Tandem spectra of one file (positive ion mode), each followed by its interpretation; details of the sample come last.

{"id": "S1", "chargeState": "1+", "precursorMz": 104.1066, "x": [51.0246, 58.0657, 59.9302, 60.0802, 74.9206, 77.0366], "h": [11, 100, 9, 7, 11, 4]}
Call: Ion formula C5H14NO+; adduct and structure open. Elutes at 237 s.
Fragment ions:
  m/z 58.0657 C3H8N+ (loss of C2H6O)
  m/z 60.0802 C3H10N+ (loss of C2H4O)

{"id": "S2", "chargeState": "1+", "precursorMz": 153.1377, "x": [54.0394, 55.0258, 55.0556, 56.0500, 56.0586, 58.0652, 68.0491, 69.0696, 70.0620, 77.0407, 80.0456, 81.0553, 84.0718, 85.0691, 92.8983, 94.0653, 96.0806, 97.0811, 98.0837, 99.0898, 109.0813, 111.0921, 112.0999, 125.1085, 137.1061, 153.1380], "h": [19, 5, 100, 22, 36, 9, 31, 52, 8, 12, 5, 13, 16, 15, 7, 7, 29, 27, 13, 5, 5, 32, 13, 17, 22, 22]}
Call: Ion formula C9H17N2+; adduct and structure open. Class: Azepanes. Elutes at 237 s.
Fragment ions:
  m/z 55.0556 C4H7+ (loss of C5H10N2)
  m/z 56.0500 C3H6N+ (loss of C6H11N)
  m/z 68.0491 C4H6N+ (loss of C5H11N)
  m/z 69.0696 C5H9+ (loss of C4H8N2)
  m/z 94.0653 C6H8N+ (loss of C3H9N)
  m/z 96.0806 C6H10N+ (loss of C3H7N)
  m/z 111.0921 C6H11N2+ (loss of C3H6)
  m/z 125.1085 C7H13N2+ (loss of C2H4)
  m/z 137.1061 C8H13N2+ (loss of CH4)
  m/z 153.1380 C9H17N2+ precursor

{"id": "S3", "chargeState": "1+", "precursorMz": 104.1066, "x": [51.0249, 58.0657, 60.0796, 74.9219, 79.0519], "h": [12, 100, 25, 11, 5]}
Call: Ion formula C5H14NO+; adduct and structure open. Elutes at 237 s.
Fragment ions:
  m/z 58.0657 C3H8N+ (loss of C2H6O)
  m/z 60.0796 C3H10N+ (loss of C2H4O)

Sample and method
Study design: The study prioritised one sponge extract containing a new alkaloid family.
Run details: method: UPLC-QTOF MS/MS, Agilent 6545; run type: standard
Dataset: Marine Specimens Lab
MassIVE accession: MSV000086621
